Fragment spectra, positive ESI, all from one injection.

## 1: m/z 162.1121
56.0500 : 0.017 [C3H6N+ (loss of C4H10O3)], 57.0341 : 0.018 [C3H5O+ (loss of C4H11NO2)], 58.0657 : 0.016 [C3H8N+ (loss of C4H8O3)], 60.0814 : 0.346 [C3H10N+ (loss of C4H6O3)], 71.0764 : 0.043, 73.0290 : 0.015, 74.0604 : 0.021 [C3H8NO+ (loss of C4H8O2)], 84.0446 : 0.024 [C4H6NO+ (loss of C3H10O2)], 85.0287 : 0.151 [C4H5O2+ (loss of C3H11NO)], 102.0915 : 0.151 [C5H12NO+ (loss of C2H4O2)], 103.0391 : 0.385 [C4H7O3+ (loss of C3H9N)], 116.0707 : 0.024 [C5H10NO2+ (loss of C2H6O)], 120.0804 : 0.018, 121.0763 : 0.017, 134.0597 : 0.021, 134.0956 : 0.019, 162.1121 : 1.000 [C7H16NO3+ (precursor)]
Assignment: Ion formula C7H16NO3+; adduct and structure open. Estimated probability 1.00. Retention 334 s.

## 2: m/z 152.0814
50.0389 : 0.017, 56.0501 : 0.049 [C3H6N+ (loss of C4H4N2O)], 58.0665 : 0.019, 69.9928 : 0.033, 70.0292 : 0.025 [C3H4NO+ (loss of C4H6N2)], 81.0337 : 0.047 [C5H5O+ (loss of C2H5N3)], 81.0449 : 0.024 [C4H5N2+ (loss of C3H5NO)], 82.0652 : 0.022 [C5H8N+ (loss of C2H2N2O)], 83.0606 : 0.070 [C4H7N2+ (loss of C3H3NO)], 88.0045 : 0.233, 95.0604 : 0.423 [C5H7N2+ (loss of C2H3NO)], 96.0806 : 0.021 [C6H10N+ (loss of CN2O)], 97.0098 : 0.118, 97.0762 : 0.031 [C5H9N2+ (loss of C2HNO)], 106.0487 : 0.029, 107.0489 : 0.052, 107.0606 : 0.023 [C6H7N2+ (loss of CH3NO)], 110.0712 : 0.454 [C5H8N3+ (loss of C2H2O)], 111.0202 : 0.203, 111.0550 : 0.039 [C5H7N2O+ (loss of C2H3N)], 111.0665 : 0.019, 115.9642 : 0.068, 120.0251 : 0.026, 121.0647 : 0.031, 122.0712 : 0.091 [C6H8N3+ (loss of CH2O)], 122.0790 : 0.021, 124.0866 : 0.493 [C6H10N3+ (loss of CO)], 133.9736 : 0.035, 134.0602 : 0.030, 134.0704 : 0.037 [C7H8N3+ (loss of H2O)], 134.1474 : 0.019, 137.8311 : 0.022, 152.0813 : 1.000 [C7H10N3O+ (precursor)]
Assignment: Ion formula C7H10N3O+; adduct and structure open. Estimated probability 0.99. Retention 285 s.

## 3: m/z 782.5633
55.0549 : 0.102 [C4H7+], 57.0705 : 0.175 [C4H9+], 67.0547 : 0.210 [C5H7+], 69.0704 : 0.208 [C5H9+], 71.0734 : 0.111, 71.0859 : 0.127 [C5H11+], 81.0701 : 0.225 [C6H9+], 83.0858 : 0.098 [C6H11+], 86.0967 : 0.763 [C5H12N+], 93.0703 : 0.082 [C7H9+], 95.0858 : 0.204 [C7H11+], 97.1019 : 0.060 [C7H13+], 109.1011 : 0.112 [C8H13+], 125.0000 : 0.165, 146.9814 : 1.000 [C2H5NaO4P+], 154.8435 : 0.057, 184.0727 : 0.516, 224.9045 : 0.061, 238.8698 : 0.056, 317.9097 : 0.053, 466.3540 : 0.058, 577.5200 : 0.114 [C37H69O4+], 599.4977 : 0.491 [C37H68NaO4+ (loss of C5H14NO4P)], 723.4888 : 0.218, 782.5591 : 0.177 [C42H82NNaO8P+ (precursor)]
Assignment: Ion formula probably C42H82NNaO8P+. Estimated probability 0.64. Retention 332 s.

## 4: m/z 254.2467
55.0547 : 0.315 [C4H7+ (loss of C12H25NO)], 56.9404 : 0.065, 60.0450 : 0.211 [C2H6NO+ (loss of C14H26)], 69.0703 : 0.425 [C5H9+ (loss of C11H23NO)], 70.9258 : 0.065, 78.9136 : 0.067, 82.0657 : 0.106 [C5H8N+ (loss of C11H24O)], 83.0858 : 0.292 [C6H11+ (loss of C10H21NO)], 86.0725 : 0.078, 92.0401 : 0.072, 97.1012 : 0.209 [C7H13+ (loss of C9H19NO)], 111.1167 : 0.086 [C8H15+ (loss of C8H17NO)], 167.9089 : 0.073, 172.0866 : 0.164, 212.2365 : 0.509 [C14H30N+ (loss of C2H2O)], 254.2468 : 1.000 [C16H32NO+ (precursor)]
Assignment: Ion formula C16H32NO+; adduct and structure open. Estimated probability 1.00. Retention 330 s.

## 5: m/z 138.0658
56.0501 : 1.000 [C3H6N+ (loss of C3H2N2O)], 69.0450 : 0.156 [C3H5N2+ (loss of C3H3NO)], 82.0654 : 0.175 [C5H8N+ (loss of CN2O)], 97.0396 : 0.133 [C4H5N2O+ (loss of C2H3N)], 97.0761 : 0.333, 110.0597 : 0.416, 110.0718 : 0.121 [C5H8N3+ (loss of CO)], 121.0644 : 0.279, 138.0659 : 0.538 [C6H8N3O+ (precursor)]
Assignment: Ion formula C6H8N3O+; adduct and structure open. Estimated probability 1.00. Retention 291 s.
Candidates for C6H9N3O2 [M+H-H2O]+, with the chance of each: histidine, NC(Cc1c[nH]cn1)C(=O)O, p=0.30; something else, p=0.70

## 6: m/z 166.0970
83.0607 : 0.029, 84.0447 : 0.071 [C4H6NO+ (loss of C4H6N2)], 103.0544 : 0.011, 120.0806 : 0.161, 124.0867 : 1.000 [C6H10N3+ (loss of C2H2O)], 125.0707 : 0.063 [C6H9N2O+ (loss of C2H3N)], 148.0864 : 0.018, 166.0971 : 0.234 [C8H12N3O+ (precursor)]
Assignment: Ion formula C8H12N3O+; adduct and structure open. Estimated probability 0.99. Retention 283 s.

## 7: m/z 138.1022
56.0501 : 0.331 [C3H6N+ (loss of C4H6N2)], 80.0498 : 0.033 [C5H6N+ (loss of C2H6N2)], 83.0606 : 0.040 [C4H7N2+ (loss of C3H5N)], 95.0491 : 0.030, 95.0605 : 0.043 [C5H7N2+ (loss of C2H5N)], 96.0445 : 0.027, 96.0554 : 0.027 [C4H6N3+ (loss of C3H6)], 97.0399 : 0.052, 97.0760 : 0.105 [C5H9N2+ (loss of C2H3N)], 110.0598 : 0.113, 110.0715 : 0.036 [C5H8N3+ (loss of C2H4)], 110.0962 : 0.025, 111.0549 : 0.039, 120.0445 : 0.062, 120.0802 : 0.047, 121.0645 : 0.041, 138.1021 : 1.000 [C7H12N3+ (precursor)]
Assignment: Ion formula C7H12N3+; adduct and structure open. Estimated probability 0.99. Retention 284 s.

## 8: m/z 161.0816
93.0448 : 0.131 [C5H5N2+ (loss of C3H4N2)], 107.0606 : 0.078 [C6H7N2+ (loss of C2H2N2)], 120.0555 : 0.788 [C6H6N3+ (loss of C2H3N)], 121.0633 : 0.261 [C6H7N3+•], 133.0750 : 0.069, 133.9489 : 0.062, 134.0713 : 0.120 [C7H8N3+ (loss of HCN)], 138.0655 : 0.116, 161.0818 : 1.000 [C8H9N4+ (precursor)]
Assignment: Ion formula C8H9N4+; adduct and structure open. Estimated probability 1.00. Retention 286 s.

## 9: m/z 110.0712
65.0390 : 0.025, 67.0421 : 0.018, 68.0499 : 0.032 [C4H6N+ (loss of CH2N2)], 69.0451 : 0.126 [C3H5N2+ (loss of C2H3N)], 80.0499 : 0.018, 82.0653 : 0.079, 83.0494 : 0.021, 83.0605 : 0.029 [C4H7N2+ (loss of HCN)], 85.8824 : 0.013, 92.0496 : 0.025, 93.0448 : 0.031 [C5H5N2+ (loss of NH3)], 95.0366 : 0.016, 110.0713 : 1.000 [C5H8N3+ (precursor)]
Assignment: Ion formula C5H8N3+; adduct and structure open. Estimated probability 1.00. Retention 303 s.

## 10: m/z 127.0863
53.0392 : 0.058 [C4H5+ (loss of C2H6N2O)], 54.9944 : 0.042, 55.0184 : 0.047 [C3H3O+ (loss of C3H8N2)], 58.0658 : 0.194 [C3H8N+ (loss of C3H3NO)], 59.0609 : 0.816 [C2H7N2+ (loss of C4H4O)], 69.0339 : 0.370 [C4H5O+ (loss of C2H6N2)], 81.0339 : 0.051 [C5H5O+ (loss of CH6N2)], 81.0451 : 0.089 [C4H5N2+ (loss of C2H6O)], 82.0287 : 0.037 [C4H4NO+ (loss of C2H7N)], 83.0606 : 0.214 [C4H7N2+ (loss of C2H4O)], 84.0810 : 0.051 [C5H10N+ (loss of HNCO)], 85.0763 : 0.224 [C4H9N2+ (loss of C2H2O)], 86.0603 : 0.065 [C4H8NO+ (loss of C2H3N)], 86.0965 : 0.046, 99.0922 : 0.082 [C5H11N2+ (loss of CO)], 109.0396 : 0.048, 109.0758 : 0.113 [C6H9N2+ (loss of H2O)], 110.0235 : 0.121, 110.0597 : 0.050 [C6H8NO+ (loss of NH3)], 127.0863 : 1.000 [C6H11N2O+ (precursor)]
Assignment: Ion formula C6H11N2O+; adduct and structure open. Estimated probability 1.00. Retention 331 s.

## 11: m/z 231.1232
50.9366 : 0.025, 72.0813 : 0.029 [C4H10N+ (loss of C8H5N3O)], 86.0969 : 0.022, 107.0603 : 0.056 [C6H7N2+ (loss of C6H8N2O)], 125.0895 : 0.023, 131.0602 : 0.036 [C8H7N2+ (loss of C4H8N2O)], 147.0912 : 0.061 [C9H11N2+ (loss of C3H4N2O)], 148.0858 : 0.102 [C8H10N3+ (loss of C4H5NO)], 149.0707 : 0.414 [C8H9N2O+ (loss of C4H6N2)], 149.0906 : 0.059, 173.0703 : 0.041 [C10H9N2O+ (loss of C2H6N2)], 173.0902 : 0.021, 189.1130 : 0.113 [C10H13N4+ (loss of C2H2O)], 190.0970 : 0.130 [C10H12N3O+ (loss of C2H3N)], 190.1146 : 0.047, 207.8197 : 0.021, 214.0954 : 0.024, 231.1228 : 1.000 [C12H15N4O+ (precursor)]
Assignment: Ion formula C12H15N4O+; adduct and structure open. Estimated probability 1.00. Retention 328 s.

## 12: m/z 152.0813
69.0451 : 0.025 [C3H5N2+ (loss of C4H5NO)], 81.0338 : 0.036 [C5H5O+ (loss of C2H5N3)], 83.0605 : 0.076 [C4H7N2+ (loss of C3H3NO)], 88.0045 : 0.095, 93.0447 : 0.021 [C5H5N2+ (loss of C2H5NO)], 93.0699 : 0.026, 94.0653 : 0.020 [C6H8N+ (loss of CH2N2O)], 95.0605 : 0.303 [C5H7N2+ (loss of C2H3NO)], 96.0811 : 0.017 [C6H10N+ (loss of CN2O)], 97.0095 : 0.053, 97.0759 : 0.030 [C5H9N2+ (loss of C2HNO)], 107.0493 : 0.024, 107.0602 : 0.024 [C6H7N2+ (loss of CH3NO)], 110.0345 : 0.021 [C4H4N3O+ (loss of C3H6)], 110.0713 : 0.384 [C5H8N3+ (loss of C2H2O)], 111.0202 : 0.157, 111.0548 : 0.058 [C5H7N2O+ (loss of C2H3N)], 111.0662 : 0.040, 111.0917 : 0.022, 115.9640 : 0.028, 121.0648 : 0.020, 122.0710 : 0.104 [C6H8N3+ (loss of CH2O)], 124.0866 : 0.365 [C6H10N3+ (loss of CO)], 133.9741 : 0.026, 134.0600 : 0.022, 134.0705 : 0.044 [C7H8N3+ (loss of H2O)], 134.0959 : 0.024, 135.0284 : 0.028, 135.0540 : 0.018, 135.0658 : 0.026, 146.9437 : 0.017, 152.0811 : 1.000 [C7H10N3O+ (precursor)]
Assignment: Ion formula C7H10N3O+; adduct and structure open. Estimated probability 0.99. Retention 328 s.

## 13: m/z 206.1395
59.0610 : 0.022, 66.0342 : 0.099 [C4H4N+ (loss of C6H12N4)], 83.0606 : 0.786 [C4H7N2+ (loss of C6H9N3)], 88.0221 : 0.027, 107.0604 : 0.638 [C6H7N2+ (loss of C4H9N3)], 116.0526 : 0.066, 121.0648 : 0.045, 124.0867 : 0.979 [C6H10N3+ (loss of C4H6N2)], 131.0601 : 0.060 [C8H7N2+ (loss of C2H9N3)], 147.0527 : 0.046, 148.0865 : 0.913 [C8H10N3+ (loss of C2H6N2)], 149.0821 : 0.019, 164.0931 : 0.031, 165.1130 : 1.000 [C8H13N4+ (loss of C2H3N)], 172.0865 : 0.231, 189.1130 : 0.671 [C10H13N4+ (loss of NH3)], 206.1392 : 0.340 [C10H16N5+ (precursor)]
Assignment: Ion formula C10H16N5+; adduct and structure open. Estimated probability 1.00. Retention 333 s.

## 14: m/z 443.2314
63.9254 : 0.025, 79.9454 : 0.022, 85.8777 : 0.025, 90.9768 : 0.277, 109.8419 : 0.024, 148.8954 : 0.026, 158.9639 : 0.077, 160.1519 : 0.024, 212.7751 : 0.027, 226.9516 : 0.029, 234.0888 : 0.029, 238.9064 : 0.048, 341.1636 : 0.113 [C23H21N2O+ (loss of C5H10O2)], 357.1222 : 0.030 [C22H17N2O3+ (loss of C6H14)], 386.1610 : 0.149 [C24H22N2O3+•], 399.1705 : 0.059 [C25H23N2O3+ (loss of C3H8)], 400.1774 : 0.032, 415.1439 : 0.039, 415.1998 : 0.716 [C26H27N2O3+ (loss of C2H4)], 443.2317 : 1.000 [C28H31N2O3+ (precursor)]
Assignment: Ion formula C28H31N2O3+; adduct and structure open. Class: Benzopyrans. Estimated probability 0.99. Retention 334 s.

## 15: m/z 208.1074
60.9855 : 0.016, 83.0604 : 0.034, 84.0446 : 0.036, 84.0816 : 0.019, 86.1145 : 0.017, 87.0106 : 0.015, 107.0600 : 0.020, 120.0808 : 0.015, 123.9873 : 0.019, 124.0867 : 1.000 [C6H10N3+ (loss of C4H4O2)], 125.0706 : 0.085 [C6H9N2O+ (loss of C4H5NO)], 125.0904 : 0.021, 148.0856 : 0.038, 149.0701 : 0.035, 149.0898 : 0.033, 150.0655 : 0.107 [C7H8N3O+ (loss of C3H6O)], 165.1126 : 0.035, 166.0970 : 0.581 [C8H12N3O+ (loss of C2H2O)], 166.1175 : 0.100, 167.0797 : 0.020, 167.1003 : 0.034, 190.0977 : 0.018, 199.1132 : 0.016, 208.1071 : 0.095 [C10H14N3O2+ (precursor)]
Assignment: Ion formula C10H14N3O2+; adduct and structure open. Estimated probability 0.99. Retention 294 s.

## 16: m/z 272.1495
66.0351 : 0.019, 107.0604 : 0.045 [C6H7N2+ (loss of C8H11N3O)], 124.0874 : 0.023, 148.0864 : 0.286 [C8H10N3+ (loss of C6H8N2O)], 149.0706 : 0.097 [C8H9N2O+ (loss of C6H9N3)], 149.0905 : 0.020, 172.0866 : 0.013, 189.1138 : 0.025, 213.1129 : 0.022, 230.1392 : 1.000 [C12H16N5+ (loss of C2H2O)], 231.1232 : 0.187 [C12H15N4O+ (loss of C2H3N)], 254.2467 : 0.025, 272.1489 : 0.931 [C14H18N5O+ (precursor)]
Assignment: Ion formula C14H18N5O+; adduct and structure open. Another ion of the same compound would help confirm this. Estimated probability 0.98. Retention 333 s.

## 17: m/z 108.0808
56.0210 : 0.019, 63.0001 : 0.035, 80.0498 : 0.172 [C5H6N+ (loss of C2H4)], 81.0454 : 0.021, 81.0574 : 0.029, 93.0447 : 0.035, 93.0574 : 0.070 [C6H7N+•], 96.1323 : 0.022, 108.0807 : 1.000 [C7H10N+ (precursor)]
Assignment: Ion formula C7H10N+; adduct and structure open. Estimated probability 1.00. Retention 316 s.
Candidates for C7H9N [M+H]+, with the chance of each: 3-ethylpyridine, CCc1cccnc1, p=0.14; something else, p=0.86

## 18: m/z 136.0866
54.0343 : 0.097 [C3H4N+ (loss of C4H6N2)], 68.0500 : 0.205 [C4H6N+ (loss of C3H4N2)], 91.0544 : 0.639, 93.0575 : 0.153, 94.0399 : 0.148 [C4H4N3+ (loss of C3H6)], 94.0478 : 0.070, 94.0653 : 0.137 [C6H8N+ (loss of CH2N2)], 95.0607 : 0.352 [C5H7N2+ (loss of C2H3N)], 96.0682 : 0.563, 105.0694 : 0.075, 108.0445 : 0.078, 108.0805 : 0.384, 109.0103 : 0.136, 109.0761 : 0.661 [C6H9N2+ (loss of HCN)], 118.0646 : 0.211, 119.0350 : 0.276, 121.0882 : 0.104, 136.0852 : 1.000
Assignment: Ion formula C7H10N3+; adduct and structure open. Estimated probability 1.00. Retention 288 s.

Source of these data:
Mass spectrometer: Q Exactive Plus
Preparation in this study: Standard at 10 uM in 100% LC-MS-grade methanol, run on a C8 column, Q Exactive Plus.
Extract: 100% LC-MS-grade methanol
Method: C8 column, Q Exactive Plus
Material: octadecenamide
Dose: 10 uM
Run type: standard
Study: Wildling Project Octadecenamide Standard
Tags: Microbiome, Diet
